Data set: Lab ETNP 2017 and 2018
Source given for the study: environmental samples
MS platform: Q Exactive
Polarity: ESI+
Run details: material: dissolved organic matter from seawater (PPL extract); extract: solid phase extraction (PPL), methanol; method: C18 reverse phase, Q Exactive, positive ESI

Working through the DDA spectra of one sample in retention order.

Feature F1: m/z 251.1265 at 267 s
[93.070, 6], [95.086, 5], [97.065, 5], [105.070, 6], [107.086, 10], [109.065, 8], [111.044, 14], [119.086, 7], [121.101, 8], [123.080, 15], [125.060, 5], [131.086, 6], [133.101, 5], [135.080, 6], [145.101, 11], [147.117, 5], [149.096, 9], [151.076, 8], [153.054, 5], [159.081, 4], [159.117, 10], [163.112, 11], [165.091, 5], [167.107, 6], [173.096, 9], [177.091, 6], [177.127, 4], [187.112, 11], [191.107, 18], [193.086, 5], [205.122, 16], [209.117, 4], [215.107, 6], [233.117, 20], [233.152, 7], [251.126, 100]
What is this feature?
Level 3: related to the [M+H]+ ion of Terrecyclic Acid, C=C1C(=O)CC2C3CCC(C(=O)O)C12CC3(C)C, with +O -CH2 (+1.9793 Da). Formula C14H18O4, [M+H]+. The link is tentative.
Peak formulas, by exact mass: 93.070: C7H9+; 95.086: C7H11+; 97.065: C6H9O+; 105.070: C8H9+; 107.086: C8H11+; 109.065: C7H9O+; 111.044: C6H7O2+; 119.086: C9H11+; 125.060: C7H9O2+; 131.086: C10H11+; 133.101: C10H13+; 135.080: C9H11O+; 145.101: C11H13+; 147.117: C11H15+; 149.096: C10H13O+; 151.076: C9H11O2+; 153.054: C8H9O3+; 159.081: C11H11O+; 159.117: C12H15+; 163.112: C11H15O+; 165.091: C10H13O2+; 173.096: C12H13O+; 177.091: C11H13O2+; 177.127: C12H17O+; 187.112: C13H15O+; 191.107: C12H15O2+; 193.086: C11H13O3+; 205.122: C13H17O2+; 209.117: C12H17O3+; 215.107: C14H15O2+; 233.117: C14H17O3+; 251.126: C14H19O4+ precursor

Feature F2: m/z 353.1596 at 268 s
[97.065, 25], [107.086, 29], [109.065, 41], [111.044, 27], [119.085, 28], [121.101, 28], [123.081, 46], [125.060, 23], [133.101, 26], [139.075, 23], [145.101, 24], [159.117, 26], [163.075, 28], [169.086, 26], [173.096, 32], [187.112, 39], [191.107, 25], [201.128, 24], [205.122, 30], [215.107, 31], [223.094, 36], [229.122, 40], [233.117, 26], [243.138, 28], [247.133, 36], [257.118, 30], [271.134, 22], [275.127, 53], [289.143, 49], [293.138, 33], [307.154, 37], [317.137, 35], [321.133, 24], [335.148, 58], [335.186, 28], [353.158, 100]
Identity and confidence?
C18H25O7+; most likely C18H24O7 as [M+H]+. No structure assigned.
Peak formulas, by exact mass: 97.065: C6H9O+; 107.086: C8H11+; 109.065: C7H9O+; 111.044: C6H7O2+; 119.085: C9H11+; 125.060: C7H9O2+; 133.101: C10H13+; 139.075: C8H11O2+; 145.101: C11H13+; 159.117: C12H15+; 163.075: C10H11O2+; 169.086: C9H13O3+; 173.096: C12H13O+; 187.112: C13H15O+; 191.107: C12H15O2+; 201.128: C14H17O+; 205.122: C13H17O2+; 215.107: C14H15O2+; 229.122: C15H17O2+; 233.117: C14H17O3+; 243.138: C16H19O2+; 247.133: C15H19O3+; 257.118: C16H17O3+; 271.134: C17H19O3+; 275.127: C16H19O4+; 289.143: C17H21O4+; 293.138: C16H21O5+; 307.154: C17H23O5+; 321.133: C17H21O6+; 335.148: C18H23O6+; 353.158: C18H25O7+ precursor

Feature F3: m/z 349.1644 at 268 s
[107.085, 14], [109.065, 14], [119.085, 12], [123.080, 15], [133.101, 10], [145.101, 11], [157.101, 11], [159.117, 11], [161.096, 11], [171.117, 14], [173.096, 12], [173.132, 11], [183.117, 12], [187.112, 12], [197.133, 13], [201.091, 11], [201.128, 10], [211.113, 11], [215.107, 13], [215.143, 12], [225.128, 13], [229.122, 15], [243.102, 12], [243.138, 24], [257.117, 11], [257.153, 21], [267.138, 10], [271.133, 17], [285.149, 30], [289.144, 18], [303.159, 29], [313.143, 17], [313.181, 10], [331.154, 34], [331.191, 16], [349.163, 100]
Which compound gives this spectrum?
The ion is C19H25O6+.
Peak formulas, by exact mass: 107.085: C8H11+; 109.065: C7H9O+; 119.085: C9H11+; 133.101: C10H13+; 145.101: C11H13+; 157.101: C12H13+; 159.117: C12H15+; 161.096: C11H13O+; 171.117: C13H15+; 173.096: C12H13O+; 173.132: C13H17+; 183.117: C14H15+; 187.112: C13H15O+; 197.133: C15H17+; 201.091: C13H13O2+; 201.128: C14H17O+; 215.107: C14H15O2+; 215.143: C15H19O+; 225.128: C16H17O+; 229.122: C15H17O2+; 243.102: C15H15O3+; 243.138: C16H19O2+; 257.117: C16H17O3+; 257.153: C17H21O2+; 267.138: C18H19O2+; 271.133: C17H19O3+; 285.149: C18H21O3+; 289.144: C17H21O4+; 303.159: C18H23O4+; 313.143: C19H21O4+; 331.154: C19H23O5+; 349.163: C19H25O6+ precursor

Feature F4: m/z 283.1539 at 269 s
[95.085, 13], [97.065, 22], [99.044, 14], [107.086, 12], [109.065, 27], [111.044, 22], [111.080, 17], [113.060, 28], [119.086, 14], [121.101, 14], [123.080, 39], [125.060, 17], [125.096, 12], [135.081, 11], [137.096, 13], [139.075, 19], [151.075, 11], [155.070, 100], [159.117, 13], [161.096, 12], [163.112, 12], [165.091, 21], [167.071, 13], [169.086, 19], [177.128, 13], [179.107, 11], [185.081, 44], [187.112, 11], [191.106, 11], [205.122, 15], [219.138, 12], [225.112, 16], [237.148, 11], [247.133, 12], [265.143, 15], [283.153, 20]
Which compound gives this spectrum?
C15H23O5+; most likely C15H22O5 as [M+H]+. No structure assigned.
Structure candidates for C15H22O5 [M+H]+, most likely first: 0.19 artemisinin, CC1CCC2C(C)C(=O)OC3OC4(C)CCC1C32OO4; 0.08 CC1CCC2CC(=O)OC3(C)OC4(C)CCC1C23OO4; 0.04 CC1C(=O)OC2OC3(C)CCC4(C)CCCC1C24OO3; 0.69 none of these
Peak formulas, by exact mass: 95.085: C7H11+; 97.065: C6H9O+; 99.044: C5H7O2+; 107.086: C8H11+; 109.065: C7H9O+; 111.044: C6H7O2+; 111.080: C7H11O+; 113.060: C6H9O2+; 119.086: C9H11+; 125.060: C7H9O2+; 125.096: C8H13O+; 135.081: C9H11O+; 137.096: C9H13O+; 139.075: C8H11O2+; 151.075: C9H11O2+; 155.070: C8H11O3+; 159.117: C12H15+; 161.096: C11H13O+; 163.112: C11H15O+; 165.091: C10H13O2+; 167.071: C9H11O3+; 169.086: C9H13O3+; 177.128: C12H17O+; 179.107: C11H15O2+; 185.081: C9H13O4+; 187.112: C13H15O+; 191.106: C12H15O2+; 205.122: C13H17O2+; 219.138: C14H19O2+; 225.112: C12H17O4+; 237.148: C14H21O3+; 247.133: C15H19O3+; 265.143: C15H21O4+; 283.153: C15H23O5+ precursor

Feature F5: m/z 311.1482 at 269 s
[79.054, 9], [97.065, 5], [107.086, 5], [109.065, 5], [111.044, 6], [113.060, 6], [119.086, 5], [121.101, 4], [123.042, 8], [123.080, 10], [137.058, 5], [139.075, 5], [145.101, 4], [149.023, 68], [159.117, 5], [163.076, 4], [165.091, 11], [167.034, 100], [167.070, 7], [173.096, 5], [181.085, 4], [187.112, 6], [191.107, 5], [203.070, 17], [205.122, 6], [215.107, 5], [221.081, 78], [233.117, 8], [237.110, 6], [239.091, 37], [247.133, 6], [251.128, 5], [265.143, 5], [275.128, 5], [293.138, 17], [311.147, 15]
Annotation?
C16H23O6+; most likely C16H22O6 as [M+H]+. No structure assigned. Class: Benzene and substituted derivatives.
Peak formulas, by exact mass: 79.054: C6H7+; 97.065: C6H9O+; 107.086: C8H11+; 109.065: C7H9O+; 111.044: C6H7O2+; 113.060: C6H9O2+; 119.086: C9H11+; 139.075: C8H11O2+; 145.101: C11H13+; 149.023: C8H5O3+; 159.117: C12H15+; 163.076: C10H11O2+; 165.091: C10H13O2+; 167.034: C8H7O4+; 167.070: C9H11O3+; 173.096: C12H13O+; 187.112: C13H15O+; 191.107: C12H15O2+; 205.122: C13H17O2+; 215.107: C14H15O2+; 221.081: C12H13O4+; 233.117: C14H17O3+; 239.091: C12H15O5+; 247.133: C15H19O3+; 251.128: C14H19O4+; 265.143: C15H21O4+; 275.128: C16H19O4+; 293.138: C16H21O5+; 311.147: C16H23O6+ precursor

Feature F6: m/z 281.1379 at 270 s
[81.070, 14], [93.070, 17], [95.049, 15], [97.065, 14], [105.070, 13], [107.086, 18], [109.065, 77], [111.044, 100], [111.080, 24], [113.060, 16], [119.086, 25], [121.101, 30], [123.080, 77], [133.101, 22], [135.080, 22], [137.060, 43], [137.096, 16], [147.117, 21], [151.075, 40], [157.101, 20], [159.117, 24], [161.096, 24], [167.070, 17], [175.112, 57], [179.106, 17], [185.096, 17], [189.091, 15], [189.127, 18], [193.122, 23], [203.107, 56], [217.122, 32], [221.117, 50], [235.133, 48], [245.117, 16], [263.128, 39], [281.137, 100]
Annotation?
C15H21O5+; most likely C15H20O5 as [M+H]+. No structure assigned.
Structure candidates for C15H20O5 [M+H]+, most likely first: 0.19 Phaseic acid, CC(C=CC1(O)C2(C)COC1(C)CC(=O)C2)=CC(=O)O; 0.81 none of these
Peak formulas, by exact mass: 81.070: C6H9+; 93.070: C7H9+; 95.049: C6H7O+; 97.065: C6H9O+; 105.070: C8H9+; 107.086: C8H11+; 109.065: C7H9O+; 111.044: C6H7O2+; 111.080: C7H11O+; 113.060: C6H9O2+; 119.086: C9H11+; 133.101: C10H13+; 135.080: C9H11O+; 137.060: C8H9O2+; 137.096: C9H13O+; 147.117: C11H15+; 151.075: C9H11O2+; 157.101: C12H13+; 159.117: C12H15+; 161.096: C11H13O+; 167.070: C9H11O3+; 175.112: C12H15O+; 179.106: C11H15O2+; 185.096: C13H13O+; 189.091: C12H13O2+; 189.127: C13H17O+; 193.122: C12H17O2+; 203.107: C13H15O2+; 217.122: C14H17O2+; 221.117: C13H17O3+; 235.133: C14H19O3+; 245.117: C15H17O3+; 263.128: C15H19O4+; 281.137: C15H21O5+ precursor

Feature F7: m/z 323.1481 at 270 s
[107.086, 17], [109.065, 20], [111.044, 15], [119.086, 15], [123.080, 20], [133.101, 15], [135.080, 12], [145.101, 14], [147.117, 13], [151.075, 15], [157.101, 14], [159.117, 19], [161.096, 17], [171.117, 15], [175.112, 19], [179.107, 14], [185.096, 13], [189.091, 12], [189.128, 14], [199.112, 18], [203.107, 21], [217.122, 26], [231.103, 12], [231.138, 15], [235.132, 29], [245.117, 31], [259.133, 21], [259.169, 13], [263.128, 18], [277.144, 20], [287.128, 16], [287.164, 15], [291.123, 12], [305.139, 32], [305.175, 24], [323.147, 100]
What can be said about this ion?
C17H23O6+; most likely C17H22O6 as [M+H]+. No structure assigned.
Peak formulas, by exact mass: 107.086: C8H11+; 109.065: C7H9O+; 111.044: C6H7O2+; 119.086: C9H11+; 133.101: C10H13+; 135.080: C9H11O+; 145.101: C11H13+; 147.117: C11H15+; 151.075: C9H11O2+; 157.101: C12H13+; 159.117: C12H15+; 161.096: C11H13O+; 171.117: C13H15+; 175.112: C12H15O+; 179.107: C11H15O2+; 185.096: C13H13O+; 189.091: C12H13O2+; 189.128: C13H17O+; 199.112: C14H15O+; 203.107: C13H15O2+; 217.122: C14H17O2+; 231.138: C15H19O2+; 235.132: C14H19O3+; 245.117: C15H17O3+; 259.133: C16H19O3+; 263.128: C15H19O4+; 277.144: C16H21O4+; 287.128: C17H19O4+; 291.123: C16H19O5+; 305.139: C17H21O5+; 323.147: C17H23O6+ precursor

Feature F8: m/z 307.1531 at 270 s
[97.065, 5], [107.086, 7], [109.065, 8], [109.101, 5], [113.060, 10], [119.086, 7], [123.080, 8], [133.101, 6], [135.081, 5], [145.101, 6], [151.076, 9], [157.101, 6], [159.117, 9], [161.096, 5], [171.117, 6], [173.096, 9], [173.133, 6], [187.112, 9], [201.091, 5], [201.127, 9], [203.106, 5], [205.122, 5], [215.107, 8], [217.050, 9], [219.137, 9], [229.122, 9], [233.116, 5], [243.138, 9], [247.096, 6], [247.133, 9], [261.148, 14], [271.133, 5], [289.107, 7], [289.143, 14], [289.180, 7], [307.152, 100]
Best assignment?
The ion is C17H23O5+.
Structure candidates for C17H22O5 [M+H]+, most likely first: 0.12 Tenulin, CC1CC2OC(=O)C3(C)C2C(OC3(C)O)C2(C)C(=O)C=CC12; 0.88 none of these
Peak formulas, by exact mass: 97.065: C6H9O+; 107.086: C8H11+; 109.065: C7H9O+; 109.101: C8H13+; 113.060: C6H9O2+; 119.086: C9H11+; 133.101: C10H13+; 135.081: C9H11O+; 145.101: C11H13+; 151.076: C9H11O2+; 157.101: C12H13+; 159.117: C12H15+; 161.096: C11H13O+; 171.117: C13H15+; 173.096: C12H13O+; 173.133: C13H17+; 187.112: C13H15O+; 201.091: C13H13O2+; 201.127: C14H17O+; 203.106: C13H15O2+; 205.122: C13H17O2+; 215.107: C14H15O2+; 229.122: C15H17O2+; 243.138: C16H19O2+; 247.096: C14H15O4+; 247.133: C15H19O3+; 261.148: C16H21O3+; 271.133: C17H19O3+; 289.143: C17H21O4+; 307.152: C17H23O5+ precursor

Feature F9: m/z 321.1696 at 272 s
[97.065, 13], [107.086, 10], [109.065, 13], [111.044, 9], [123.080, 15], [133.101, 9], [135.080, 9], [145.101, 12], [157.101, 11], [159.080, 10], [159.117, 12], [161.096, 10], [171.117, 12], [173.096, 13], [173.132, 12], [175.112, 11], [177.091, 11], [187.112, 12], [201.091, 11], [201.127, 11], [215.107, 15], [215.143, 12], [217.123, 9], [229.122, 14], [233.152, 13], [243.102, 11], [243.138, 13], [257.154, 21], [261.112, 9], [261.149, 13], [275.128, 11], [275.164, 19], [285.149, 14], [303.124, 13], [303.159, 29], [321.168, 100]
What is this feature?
The ion is C18H25O5+.
Peak formulas, by exact mass: 97.065: C6H9O+; 107.086: C8H11+; 109.065: C7H9O+; 111.044: C6H7O2+; 133.101: C10H13+; 135.080: C9H11O+; 145.101: C11H13+; 157.101: C12H13+; 159.080: C11H11O+; 159.117: C12H15+; 161.096: C11H13O+; 171.117: C13H15+; 173.096: C12H13O+; 173.132: C13H17+; 175.112: C12H15O+; 177.091: C11H13O2+; 187.112: C13H15O+; 201.091: C13H13O2+; 201.127: C14H17O+; 215.107: C14H15O2+; 215.143: C15H19O+; 217.123: C14H17O2+; 229.122: C15H17O2+; 243.102: C15H15O3+; 243.138: C16H19O2+; 257.154: C17H21O2+; 261.112: C15H17O4+; 261.149: C16H21O3+; 275.128: C16H19O4+; 275.164: C17H23O3+; 285.149: C18H21O3+; 303.159: C18H23O4+; 321.168: C18H25O5+ precursor

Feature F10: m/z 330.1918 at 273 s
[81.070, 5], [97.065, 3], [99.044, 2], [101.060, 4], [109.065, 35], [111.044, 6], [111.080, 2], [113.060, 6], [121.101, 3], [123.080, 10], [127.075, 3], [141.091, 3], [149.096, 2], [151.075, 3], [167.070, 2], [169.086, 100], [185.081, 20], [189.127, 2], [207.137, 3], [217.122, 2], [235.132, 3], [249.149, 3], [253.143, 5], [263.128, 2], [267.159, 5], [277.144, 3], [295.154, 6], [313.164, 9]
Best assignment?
C16H28NO6+; most likely C16H24O6 as [M+NH4]+. No structure assigned.
Peak formulas, by exact mass: 81.070: C6H9+; 101.060: C5H9O2+; 109.065: C7H9O+; 111.044: C6H7O2+; 113.060: C6H9O2+; 169.086: C9H13O3+; 185.081: C9H13O4+; 253.143: C14H21O4+; 267.159: C15H23O4+; 295.154: C16H23O5+; 313.164: C16H25O6+

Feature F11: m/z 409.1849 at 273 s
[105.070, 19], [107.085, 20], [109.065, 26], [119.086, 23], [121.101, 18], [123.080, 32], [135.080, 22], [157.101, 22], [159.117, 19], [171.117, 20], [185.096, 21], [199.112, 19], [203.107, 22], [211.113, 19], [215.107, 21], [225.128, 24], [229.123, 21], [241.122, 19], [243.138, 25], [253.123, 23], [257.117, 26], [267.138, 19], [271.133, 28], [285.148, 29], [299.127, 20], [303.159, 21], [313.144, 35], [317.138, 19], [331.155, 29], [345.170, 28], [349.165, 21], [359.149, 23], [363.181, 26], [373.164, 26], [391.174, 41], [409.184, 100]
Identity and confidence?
C21H29O8+; most likely C21H28O8 as [M+H]+. No structure assigned.
Peak formulas, by exact mass: 105.070: C8H9+; 107.085: C8H11+; 109.065: C7H9O+; 119.086: C9H11+; 135.080: C9H11O+; 157.101: C12H13+; 159.117: C12H15+; 171.117: C13H15+; 185.096: C13H13O+; 199.112: C14H15O+; 203.107: C13H15O2+; 211.113: C15H15O+; 215.107: C14H15O2+; 225.128: C16H17O+; 229.123: C15H17O2+; 241.122: C16H17O2+; 243.138: C16H19O2+; 257.117: C16H17O3+; 267.138: C18H19O2+; 271.133: C17H19O3+; 285.148: C18H21O3+; 299.127: C18H19O4+; 303.159: C18H23O4+; 313.144: C19H21O4+; 317.138: C18H21O5+; 331.155: C19H23O5+; 345.170: C20H25O5+; 349.165: C19H25O6+; 359.149: C20H23O6+; 363.181: C20H27O6+; 373.164: C21H25O6+; 391.174: C21H27O7+; 409.184: C21H29O8+ precursor

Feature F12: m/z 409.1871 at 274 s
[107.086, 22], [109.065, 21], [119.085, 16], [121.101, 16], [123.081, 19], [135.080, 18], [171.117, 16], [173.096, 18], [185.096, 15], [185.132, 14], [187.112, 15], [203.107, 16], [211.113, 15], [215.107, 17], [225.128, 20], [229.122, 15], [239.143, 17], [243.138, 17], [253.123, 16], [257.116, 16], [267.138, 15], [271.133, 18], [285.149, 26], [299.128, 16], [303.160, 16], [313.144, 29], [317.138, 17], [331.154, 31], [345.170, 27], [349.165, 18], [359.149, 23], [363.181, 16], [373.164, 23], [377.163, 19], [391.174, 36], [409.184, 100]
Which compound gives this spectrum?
C21H29O8+; most likely C21H28O8 as [M+H]+. No structure assigned.
Peak formulas, by exact mass: 107.086: C8H11+; 109.065: C7H9O+; 119.085: C9H11+; 135.080: C9H11O+; 171.117: C13H15+; 173.096: C12H13O+; 185.096: C13H13O+; 185.132: C14H17+; 187.112: C13H15O+; 203.107: C13H15O2+; 211.113: C15H15O+; 215.107: C14H15O2+; 225.128: C16H17O+; 229.122: C15H17O2+; 239.143: C17H19O+; 243.138: C16H19O2+; 267.138: C18H19O2+; 271.133: C17H19O3+; 285.149: C18H21O3+; 299.128: C18H19O4+; 303.160: C18H23O4+; 313.144: C19H21O4+; 317.138: C18H21O5+; 331.154: C19H23O5+; 345.170: C20H25O5+; 349.165: C19H25O6+; 359.149: C20H23O6+; 363.181: C20H27O6+; 373.164: C21H25O6+; 391.174: C21H27O7+; 409.184: C21H29O8+ precursor

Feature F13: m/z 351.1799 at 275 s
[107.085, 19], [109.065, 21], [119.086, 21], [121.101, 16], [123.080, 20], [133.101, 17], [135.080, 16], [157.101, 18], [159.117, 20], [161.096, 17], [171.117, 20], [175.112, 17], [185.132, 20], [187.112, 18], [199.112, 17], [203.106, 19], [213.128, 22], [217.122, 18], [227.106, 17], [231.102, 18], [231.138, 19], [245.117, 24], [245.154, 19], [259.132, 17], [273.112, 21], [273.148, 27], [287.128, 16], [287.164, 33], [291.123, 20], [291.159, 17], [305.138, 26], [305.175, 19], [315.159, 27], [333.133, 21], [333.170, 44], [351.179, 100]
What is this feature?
C19H27O6+; most likely C19H26O6 as [M+H]+. No structure assigned.
Peak formulas, by exact mass: 107.085: C8H11+; 109.065: C7H9O+; 119.086: C9H11+; 133.101: C10H13+; 135.080: C9H11O+; 157.101: C12H13+; 159.117: C12H15+; 161.096: C11H13O+; 171.117: C13H15+; 175.112: C12H15O+; 185.132: C14H17+; 187.112: C13H15O+; 199.112: C14H15O+; 203.106: C13H15O2+; 213.128: C15H17O+; 217.122: C14H17O2+; 231.102: C14H15O3+; 231.138: C15H19O2+; 245.117: C15H17O3+; 245.154: C16H21O2+; 259.132: C16H19O3+; 273.112: C16H17O4+; 273.148: C17H21O3+; 287.128: C17H19O4+; 287.164: C18H23O3+; 291.123: C16H19O5+; 291.159: C17H23O4+; 305.138: C17H21O5+; 305.175: C18H25O4+; 315.159: C19H23O4+; 333.170: C19H25O5+; 351.179: C19H27O6+ precursor

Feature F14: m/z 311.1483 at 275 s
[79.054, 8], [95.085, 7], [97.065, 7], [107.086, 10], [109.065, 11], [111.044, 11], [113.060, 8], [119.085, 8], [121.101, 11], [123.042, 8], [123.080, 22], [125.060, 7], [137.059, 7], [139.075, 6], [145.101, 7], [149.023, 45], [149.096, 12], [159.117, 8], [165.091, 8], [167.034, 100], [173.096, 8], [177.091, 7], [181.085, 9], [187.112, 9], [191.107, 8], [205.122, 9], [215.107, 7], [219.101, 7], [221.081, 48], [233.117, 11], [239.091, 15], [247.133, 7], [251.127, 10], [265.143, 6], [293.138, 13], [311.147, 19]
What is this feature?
C16H23O6+; most likely C16H22O6 as [M+H]+. No structure assigned.
Peak formulas, by exact mass: 79.054: C6H7+; 95.085: C7H11+; 97.065: C6H9O+; 107.086: C8H11+; 109.065: C7H9O+; 111.044: C6H7O2+; 113.060: C6H9O2+; 119.085: C9H11+; 125.060: C7H9O2+; 139.075: C8H11O2+; 145.101: C11H13+; 149.023: C8H5O3+; 149.096: C10H13O+; 159.117: C12H15+; 165.091: C10H13O2+; 167.034: C8H7O4+; 173.096: C12H13O+; 177.091: C11H13O2+; 187.112: C13H15O+; 191.107: C12H15O2+; 205.122: C13H17O2+; 215.107: C14H15O2+; 219.101: C13H15O3+; 221.081: C12H13O4+; 233.117: C14H17O3+; 239.091: C12H15O5+; 247.133: C15H19O3+; 251.127: C14H19O4+; 265.143: C15H21O4+; 293.138: C16H21O5+; 311.147: C16H23O6+ precursor

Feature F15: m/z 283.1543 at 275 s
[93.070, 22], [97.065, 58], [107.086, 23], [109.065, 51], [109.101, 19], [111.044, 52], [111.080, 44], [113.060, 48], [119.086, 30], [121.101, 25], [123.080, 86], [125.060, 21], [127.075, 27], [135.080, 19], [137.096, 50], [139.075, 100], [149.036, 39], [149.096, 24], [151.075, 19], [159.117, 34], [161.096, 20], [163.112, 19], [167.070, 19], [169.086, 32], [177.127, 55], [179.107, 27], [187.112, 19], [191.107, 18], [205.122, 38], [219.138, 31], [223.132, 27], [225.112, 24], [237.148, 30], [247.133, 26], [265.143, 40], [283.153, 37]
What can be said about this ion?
C15H23O5+; most likely C15H22O5 as [M+H]+. No structure assigned.
Structure candidates for C15H22O5 [M+H]+, most likely first: 0.36 artemisinin, CC1CCC2C(C)C(=O)OC3OC4(C)CCC1C32OO4; 0.11 CC1CCC2CC(=O)OC3(C)OC4(C)CCC1C23OO4; 0.10 CC1CCC2C(C)C(=O)OC3OC4CC1C32OC4(C)O; 0.43 none of these
Peak formulas, by exact mass: 93.070: C7H9+; 97.065: C6H9O+; 107.086: C8H11+; 109.065: C7H9O+; 109.101: C8H13+; 111.044: C6H7O2+; 111.080: C7H11O+; 113.060: C6H9O2+; 119.086: C9H11+; 125.060: C7H9O2+; 127.075: C7H11O2+; 135.080: C9H11O+; 137.096: C9H13O+; 139.075: C8H11O2+; 149.096: C10H13O+; 151.075: C9H11O2+; 159.117: C12H15+; 161.096: C11H13O+; 163.112: C11H15O+; 167.070: C9H11O3+; 169.086: C9H13O3+; 177.127: C12H17O+; 179.107: C11H15O2+; 187.112: C13H15O+; 191.107: C12H15O2+; 205.122: C13H17O2+; 219.138: C14H19O2+; 223.132: C13H19O3+; 225.112: C12H17O4+; 237.148: C14H21O3+; 247.133: C15H19O3+; 265.143: C15H21O4+; 283.153: C15H23O5+ precursor

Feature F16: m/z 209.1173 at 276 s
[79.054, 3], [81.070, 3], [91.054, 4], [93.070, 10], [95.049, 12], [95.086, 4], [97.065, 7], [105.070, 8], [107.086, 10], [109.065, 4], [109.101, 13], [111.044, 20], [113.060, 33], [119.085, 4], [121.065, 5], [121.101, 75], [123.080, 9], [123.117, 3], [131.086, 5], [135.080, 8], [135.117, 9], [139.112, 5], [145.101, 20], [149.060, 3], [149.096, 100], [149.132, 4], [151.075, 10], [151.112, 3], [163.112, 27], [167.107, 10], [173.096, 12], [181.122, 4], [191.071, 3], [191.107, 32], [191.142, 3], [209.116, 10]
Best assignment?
The ion is C12H17O3+.
Peak formulas, by exact mass: 93.070: C7H9+; 95.049: C6H7O+; 95.086: C7H11+; 97.065: C6H9O+; 105.070: C8H9+; 107.086: C8H11+; 109.065: C7H9O+; 109.101: C8H13+; 111.044: C6H7O2+; 113.060: C6H9O2+; 119.085: C9H11+; 121.065: C8H9O+; 131.086: C10H11+; 135.080: C9H11O+; 135.117: C10H15+; 139.112: C9H15O+; 145.101: C11H13+; 149.096: C10H13O+; 151.075: C9H11O2+; 163.112: C11H15O+; 167.107: C10H15O2+; 173.096: C12H13O+; 181.122: C11H17O2+; 191.107: C12H15O2+; 209.116: C12H17O3+ precursor

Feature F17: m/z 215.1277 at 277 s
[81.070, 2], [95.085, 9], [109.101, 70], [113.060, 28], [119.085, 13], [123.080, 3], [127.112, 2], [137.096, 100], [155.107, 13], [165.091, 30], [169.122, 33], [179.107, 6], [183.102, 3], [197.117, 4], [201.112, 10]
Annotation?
The ion is C11H19O4+.
Peak formulas, by exact mass: 95.085: C7H11+; 109.101: C8H13+; 113.060: C6H9O2+; 119.085: C9H11+; 137.096: C9H13O+; 155.107: C9H15O2+; 165.091: C10H13O2+; 169.122: C10H17O2+; 179.107: C11H15O2+; 197.117: C11H17O3+; 201.112: C10H17O4+

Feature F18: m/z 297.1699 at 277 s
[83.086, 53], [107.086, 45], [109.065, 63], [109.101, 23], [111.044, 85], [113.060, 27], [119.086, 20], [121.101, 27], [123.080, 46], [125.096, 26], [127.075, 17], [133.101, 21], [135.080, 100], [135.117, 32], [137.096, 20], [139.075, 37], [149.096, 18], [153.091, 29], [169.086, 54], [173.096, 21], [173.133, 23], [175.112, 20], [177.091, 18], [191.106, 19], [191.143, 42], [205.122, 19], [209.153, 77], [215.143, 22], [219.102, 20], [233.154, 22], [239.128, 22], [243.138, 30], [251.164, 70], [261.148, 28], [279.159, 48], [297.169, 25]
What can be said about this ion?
The ion is C16H25O5+.
Peak formulas, by exact mass: 83.086: C6H11+; 107.086: C8H11+; 109.065: C7H9O+; 109.101: C8H13+; 111.044: C6H7O2+; 113.060: C6H9O2+; 119.086: C9H11+; 125.096: C8H13O+; 127.075: C7H11O2+; 133.101: C10H13+; 135.080: C9H11O+; 135.117: C10H15+; 137.096: C9H13O+; 139.075: C8H11O2+; 149.096: C10H13O+; 153.091: C9H13O2+; 169.086: C9H13O3+; 173.133: C13H17+; 175.112: C12H15O+; 177.091: C11H13O2+; 191.106: C12H15O2+; 191.143: C13H19O+; 205.122: C13H17O2+; 209.153: C13H21O2+; 215.143: C15H19O+; 219.102: C13H15O3+; 233.154: C15H21O2+; 239.128: C13H19O4+; 243.138: C16H19O2+; 251.164: C15H23O3+; 261.148: C16H21O3+; 279.159: C16H23O4+; 297.169: C16H25O5+ precursor
